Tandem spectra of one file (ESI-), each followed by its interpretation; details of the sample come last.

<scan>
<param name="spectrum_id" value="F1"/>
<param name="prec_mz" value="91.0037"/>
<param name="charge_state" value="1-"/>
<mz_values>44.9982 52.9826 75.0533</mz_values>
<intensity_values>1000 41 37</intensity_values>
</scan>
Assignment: The ion is C2H3O4-. RT 5.5 min. Collision energy 30.
Peak formulas, by exact mass: 44.9982 CHO2- (CH2O2 lost)

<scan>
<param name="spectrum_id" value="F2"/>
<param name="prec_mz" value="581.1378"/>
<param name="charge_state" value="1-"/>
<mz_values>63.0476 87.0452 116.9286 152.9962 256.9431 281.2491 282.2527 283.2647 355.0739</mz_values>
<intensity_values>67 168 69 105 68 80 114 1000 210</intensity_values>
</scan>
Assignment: Not annotated. RT 5.5 min. Collision energy 30.

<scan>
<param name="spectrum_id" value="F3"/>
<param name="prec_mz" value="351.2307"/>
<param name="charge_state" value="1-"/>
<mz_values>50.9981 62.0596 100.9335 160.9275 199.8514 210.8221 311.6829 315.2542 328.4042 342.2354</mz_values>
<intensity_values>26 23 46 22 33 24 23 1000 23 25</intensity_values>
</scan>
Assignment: Likely formula C18H36O4 ([M+Cl]-, ion C18H36ClO4-). This ion alone may not settle the call. RT 5.5 min. Collision energy 30.
Peak formulas, by exact mass: 315.2542 C18H35O4- (HCl lost)

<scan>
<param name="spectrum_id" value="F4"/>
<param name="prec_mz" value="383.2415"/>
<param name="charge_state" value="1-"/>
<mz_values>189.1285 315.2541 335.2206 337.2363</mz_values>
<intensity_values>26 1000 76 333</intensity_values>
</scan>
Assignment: The ion is C19H36NaO6-. This ion alone may not settle the call. RT 5.5 min. Collision energy 30.
Peak formulas, by exact mass: 315.2541 C18H35O4- (CHNaO2 lost) | 335.2206 C18H32NaO4- (CH4O2 lost) | 337.2363 C18H34NaO4- (CH2O2 lost)

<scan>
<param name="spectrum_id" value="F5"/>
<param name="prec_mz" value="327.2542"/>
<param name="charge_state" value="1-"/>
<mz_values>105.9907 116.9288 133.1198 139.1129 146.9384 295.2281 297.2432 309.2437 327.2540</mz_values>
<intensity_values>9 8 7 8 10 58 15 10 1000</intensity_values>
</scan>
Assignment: Likely formula C19H36O4 ([M-H]-, ion C19H35O4-). RT 5.5 min. Collision energy 30.
Peak formulas, by exact mass: 139.1129 C9H15O- | 295.2281 C18H31O3- (CH4O lost) | 297.2432 C18H33O3- (CH2O lost) | 309.2437 C19H33O3- (H2O lost) | 327.2540 C19H35O4- precursor

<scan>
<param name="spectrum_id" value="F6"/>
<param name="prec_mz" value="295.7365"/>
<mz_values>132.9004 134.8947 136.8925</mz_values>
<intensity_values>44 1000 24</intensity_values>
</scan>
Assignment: No annotation. RT 5.5 min. Collision energy 30.

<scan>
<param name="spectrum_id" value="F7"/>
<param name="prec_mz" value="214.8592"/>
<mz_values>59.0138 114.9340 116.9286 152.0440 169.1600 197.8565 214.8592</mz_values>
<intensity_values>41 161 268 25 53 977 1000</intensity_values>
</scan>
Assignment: No confident match or formula. RT 5.5 min. Collision energy 30.

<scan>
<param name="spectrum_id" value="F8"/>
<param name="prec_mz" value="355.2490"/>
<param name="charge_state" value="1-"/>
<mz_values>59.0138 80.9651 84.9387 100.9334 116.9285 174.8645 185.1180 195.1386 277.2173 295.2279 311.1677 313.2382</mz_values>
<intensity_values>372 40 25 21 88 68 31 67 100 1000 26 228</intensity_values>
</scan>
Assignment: The ion is C20H35O5-. RT 5.6 min. Collision energy 30.
Peak formulas, by exact mass: 59.0138 C2H3O2- | 195.1386 C12H19O2- | 277.2173 C18H29O2- (C2H6O3 lost) | 295.2279 C18H31O3- (C2H4O2 lost) | 313.2382 C18H33O4- (C2H2O lost)

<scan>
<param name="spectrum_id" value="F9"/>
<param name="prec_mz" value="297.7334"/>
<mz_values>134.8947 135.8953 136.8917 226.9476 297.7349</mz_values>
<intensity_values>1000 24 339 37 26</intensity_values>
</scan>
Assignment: No annotation. RT 5.6 min. Collision energy 30.

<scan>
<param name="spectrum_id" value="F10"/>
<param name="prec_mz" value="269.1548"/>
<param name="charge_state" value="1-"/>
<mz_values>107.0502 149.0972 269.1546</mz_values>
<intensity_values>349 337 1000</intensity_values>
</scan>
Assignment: Likely formula C18H22O2 ([M-H]-, ion C18H21O2-). RT 5.6 min. Collision energy 30.
Peak formulas, by exact mass: 107.0502 C7H7O- | 149.0972 C10H13O- | 269.1546 C18H21O2- precursor

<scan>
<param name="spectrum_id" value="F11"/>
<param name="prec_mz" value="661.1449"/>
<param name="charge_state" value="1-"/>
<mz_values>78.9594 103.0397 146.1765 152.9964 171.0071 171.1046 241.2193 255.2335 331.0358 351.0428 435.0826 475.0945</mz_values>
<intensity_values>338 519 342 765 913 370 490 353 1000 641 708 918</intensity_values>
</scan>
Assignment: Not annotated. RT 5.6 min. Collision energy 30.

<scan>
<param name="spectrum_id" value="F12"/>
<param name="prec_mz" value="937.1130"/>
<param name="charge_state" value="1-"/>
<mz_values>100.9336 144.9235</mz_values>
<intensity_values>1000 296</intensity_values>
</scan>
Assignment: No annotation. RT 5.7 min. Collision energy 30.

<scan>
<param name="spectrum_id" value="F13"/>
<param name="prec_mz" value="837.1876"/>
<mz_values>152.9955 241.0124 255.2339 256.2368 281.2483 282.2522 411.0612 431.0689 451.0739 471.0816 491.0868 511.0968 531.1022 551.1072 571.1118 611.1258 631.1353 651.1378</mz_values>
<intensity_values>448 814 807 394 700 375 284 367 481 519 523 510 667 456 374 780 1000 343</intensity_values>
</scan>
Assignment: No annotation. RT 5.7 min. Collision energy 30.

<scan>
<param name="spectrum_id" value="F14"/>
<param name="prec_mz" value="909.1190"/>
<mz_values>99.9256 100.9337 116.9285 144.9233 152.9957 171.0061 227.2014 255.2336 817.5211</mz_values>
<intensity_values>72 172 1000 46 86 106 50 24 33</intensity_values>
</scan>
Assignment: Unknown. RT 5.7 min. Collision energy 30.

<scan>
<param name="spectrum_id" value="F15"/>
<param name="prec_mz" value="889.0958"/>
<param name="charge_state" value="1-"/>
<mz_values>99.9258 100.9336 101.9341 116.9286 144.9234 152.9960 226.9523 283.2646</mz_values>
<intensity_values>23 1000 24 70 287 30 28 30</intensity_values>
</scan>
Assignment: Unassigned. RT 5.7 min. Collision energy 30.

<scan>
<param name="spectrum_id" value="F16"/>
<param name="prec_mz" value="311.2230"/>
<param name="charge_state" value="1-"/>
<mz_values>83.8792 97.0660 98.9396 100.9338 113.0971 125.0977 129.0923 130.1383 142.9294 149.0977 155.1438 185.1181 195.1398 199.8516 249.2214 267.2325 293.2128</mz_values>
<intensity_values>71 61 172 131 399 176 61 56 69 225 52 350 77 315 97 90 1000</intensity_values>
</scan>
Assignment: Likely formula C18H32O4 ([M-H]-, ion C18H31O4-). RT 5.7 min. Collision energy 30.
Peak formulas, by exact mass: 97.0660 C6H9O- | 113.0971 C7H13O- | 125.0977 C8H13O- | 129.0923 C7H13O2- | 149.0977 C10H13O- | 155.1438 C10H19O- | 185.1181 C10H17O3- | 195.1398 C12H19O2- | 267.2325 C17H31O2- (CO2 lost) | 293.2128 C18H29O3- (H2O lost)

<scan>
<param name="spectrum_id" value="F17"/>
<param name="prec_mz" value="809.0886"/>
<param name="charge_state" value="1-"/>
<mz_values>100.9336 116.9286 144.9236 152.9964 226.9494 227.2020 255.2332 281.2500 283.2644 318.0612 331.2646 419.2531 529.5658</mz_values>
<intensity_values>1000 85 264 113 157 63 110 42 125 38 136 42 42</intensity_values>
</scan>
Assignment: No confident match or formula. RT 5.7 min. Collision energy 30.

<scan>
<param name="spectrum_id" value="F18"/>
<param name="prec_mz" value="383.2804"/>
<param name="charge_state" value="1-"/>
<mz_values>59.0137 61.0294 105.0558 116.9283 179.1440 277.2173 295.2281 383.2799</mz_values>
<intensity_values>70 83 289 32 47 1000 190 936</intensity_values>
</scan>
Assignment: The ion is C22H39O5-. RT 5.7 min. Collision energy 30.
Peak formulas, by exact mass: 59.0137 C2H3O2- | 61.0294 C2H5O2- | 105.0558 C4H9O3- | 179.1440 C12H19O- | 277.2173 C18H29O2- | 295.2281 C18H31O3- (C4H8O2 lost) | 383.2799 C22H39O5- precursor

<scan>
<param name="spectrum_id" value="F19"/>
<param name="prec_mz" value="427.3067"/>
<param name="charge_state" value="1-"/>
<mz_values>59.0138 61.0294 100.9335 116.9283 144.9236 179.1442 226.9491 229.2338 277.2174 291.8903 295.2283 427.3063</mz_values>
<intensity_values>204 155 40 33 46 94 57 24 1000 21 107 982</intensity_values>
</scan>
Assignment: The ion is C24H43O6-. RT 5.7 min. Collision energy 30.
Peak formulas, by exact mass: 59.0138 C2H3O2- | 61.0294 C2H5O2- | 179.1442 C12H19O- | 277.2174 C18H29O2- | 295.2283 C18H31O3- | 427.3063 C24H43O6- precursor

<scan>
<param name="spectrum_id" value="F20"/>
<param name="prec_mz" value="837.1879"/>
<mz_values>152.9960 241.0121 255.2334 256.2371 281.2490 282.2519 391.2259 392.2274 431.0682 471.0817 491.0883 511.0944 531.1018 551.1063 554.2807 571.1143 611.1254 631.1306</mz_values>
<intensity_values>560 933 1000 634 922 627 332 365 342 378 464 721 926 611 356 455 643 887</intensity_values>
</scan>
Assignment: Not annotated. RT 5.7 min. Collision energy 30.

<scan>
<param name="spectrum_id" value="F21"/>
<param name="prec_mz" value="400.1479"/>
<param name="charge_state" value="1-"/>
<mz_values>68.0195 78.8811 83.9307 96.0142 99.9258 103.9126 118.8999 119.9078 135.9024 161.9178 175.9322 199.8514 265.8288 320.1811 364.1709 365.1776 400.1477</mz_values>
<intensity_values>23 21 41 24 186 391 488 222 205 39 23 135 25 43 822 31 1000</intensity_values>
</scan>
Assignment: Not annotated. RT 5.8 min. Collision energy 30.

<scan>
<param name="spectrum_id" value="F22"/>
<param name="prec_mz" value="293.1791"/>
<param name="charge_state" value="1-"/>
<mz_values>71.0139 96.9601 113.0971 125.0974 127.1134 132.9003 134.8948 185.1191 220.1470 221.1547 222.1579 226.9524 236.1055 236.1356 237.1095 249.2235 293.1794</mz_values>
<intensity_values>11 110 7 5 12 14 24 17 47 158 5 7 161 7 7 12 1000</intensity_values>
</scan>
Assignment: Myristyl sulfate, C14H30O4S, [M-H]-, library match (level 2). SMILES CCCCCCCCCCCCCCOS(=O)(=O)O The spectrum does not place double bonds or branches. RT 5.8 min. Collision energy 30.
Peak formulas, by exact mass: 71.0139 C3H3O2- | 96.9601 HO4S- | 221.1547 C14H21O2- (H8O2S lost) | 293.1794 C14H29O4S- precursor

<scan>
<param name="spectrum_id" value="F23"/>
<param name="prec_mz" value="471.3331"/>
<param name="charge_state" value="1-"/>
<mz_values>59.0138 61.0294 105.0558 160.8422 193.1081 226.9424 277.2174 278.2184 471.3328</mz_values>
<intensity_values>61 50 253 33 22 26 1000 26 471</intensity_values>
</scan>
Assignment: Ion C26H47O7-; neutral C26H48O7, RDBE 3; structure open. RT 5.8 min. Collision energy 30.
Peak formulas, by exact mass: 59.0138 C2H3O2- | 61.0294 C2H5O2- | 105.0558 C4H9O3- | 277.2174 C18H29O2- | 471.3328 C26H47O7- precursor

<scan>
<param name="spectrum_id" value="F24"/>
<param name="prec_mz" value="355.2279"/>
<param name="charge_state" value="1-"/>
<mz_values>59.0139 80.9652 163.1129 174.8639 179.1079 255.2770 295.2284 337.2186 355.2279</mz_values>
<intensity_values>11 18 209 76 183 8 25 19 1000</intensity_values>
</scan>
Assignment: Likely formula C23H32O3 ([M-H]-, ion C23H31O3-). Class: Benzene and substituted derivatives. RT 5.8 min. Collision energy 30.
Peak formulas, by exact mass: 59.0139 C2H3O2- | 163.1129 C11H15O- | 179.1079 C11H15O2- | 355.2279 C23H31O3- precursor
Candidates for C23H32O3 [M-H]-, with the chance of each: Cc1cc(Cc2cc(C)cc(C(C)(C)CO)c2O)c(O)c(C(C)(C)C)c1 (in silico): 0.07 | Cc1cc(Cc2cc(CO)cc(C(C)(C)C)c2O)c(O)c(C(C)(C)C)c1 (in silico): 0.06 | not listed: 0.87

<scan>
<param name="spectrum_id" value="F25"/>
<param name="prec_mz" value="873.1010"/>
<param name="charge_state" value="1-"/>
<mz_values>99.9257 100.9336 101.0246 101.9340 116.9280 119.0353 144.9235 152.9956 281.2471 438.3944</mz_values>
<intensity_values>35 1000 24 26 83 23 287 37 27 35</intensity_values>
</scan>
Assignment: Unassigned. RT 5.8 min. Collision energy 30.

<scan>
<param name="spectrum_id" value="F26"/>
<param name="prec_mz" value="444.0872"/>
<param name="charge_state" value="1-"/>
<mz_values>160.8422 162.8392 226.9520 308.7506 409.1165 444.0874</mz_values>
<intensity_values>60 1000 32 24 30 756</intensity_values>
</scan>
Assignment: No annotation. RT 5.8 min. Collision energy 30.

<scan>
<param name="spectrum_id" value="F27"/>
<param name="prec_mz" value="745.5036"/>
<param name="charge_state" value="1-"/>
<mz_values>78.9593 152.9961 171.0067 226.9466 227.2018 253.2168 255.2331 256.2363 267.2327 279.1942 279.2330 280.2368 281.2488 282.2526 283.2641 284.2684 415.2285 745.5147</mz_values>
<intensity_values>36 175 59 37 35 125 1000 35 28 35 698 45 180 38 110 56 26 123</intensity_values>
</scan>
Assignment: Level 3: PG 16:0_18:2 | C40H75O10P | [M-H]-. RT 5.9 min. Collision energy 30.
Peak formulas, by exact mass: 152.9961 C3H6O5P- | 171.0067 C3H8O6P- | 253.2168 C16H29O2- | 255.2331 C16H31O2- | 279.2330 C18H31O2- | 281.2488 C18H33O2- | 283.2641 C18H35O2-

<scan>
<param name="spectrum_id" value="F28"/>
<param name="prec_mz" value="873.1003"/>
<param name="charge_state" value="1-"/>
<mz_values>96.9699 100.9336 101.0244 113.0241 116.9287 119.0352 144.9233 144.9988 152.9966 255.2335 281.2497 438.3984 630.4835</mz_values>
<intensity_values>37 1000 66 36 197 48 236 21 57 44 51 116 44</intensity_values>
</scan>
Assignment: No annotation. RT 6.0 min. Collision energy 30.

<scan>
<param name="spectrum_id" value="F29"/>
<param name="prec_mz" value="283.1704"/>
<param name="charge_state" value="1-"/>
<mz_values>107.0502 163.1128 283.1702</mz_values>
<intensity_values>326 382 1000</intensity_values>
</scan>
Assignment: Likely formula C19H24O2 ([M-H]-, ion C19H23O2-). RT 6.0 min. Collision energy 30.
Peak formulas, by exact mass: 107.0502 C7H7O- | 163.1128 C11H15O- | 283.1702 C19H23O2- precursor
Candidates for C19H24O2 [M-H]-, with the chance of each: Cc1ccc(O)c(Cc2cc(C)cc(C(C)(C)C)c2O)c1: 0.47 | not listed: 0.53

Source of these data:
Organism or sample type: Lacticaseibacillus casei
MS platform: Thermo Orbitrap Exploris 120
Time: 2 hours
Dose: 1.5 mM
Medium: MRS
Method: negative ion mode, reversed phase
Material: bacterial cells
Treatment: hydrogen peroxide oxidative stress
Genotype: evolved strain
Data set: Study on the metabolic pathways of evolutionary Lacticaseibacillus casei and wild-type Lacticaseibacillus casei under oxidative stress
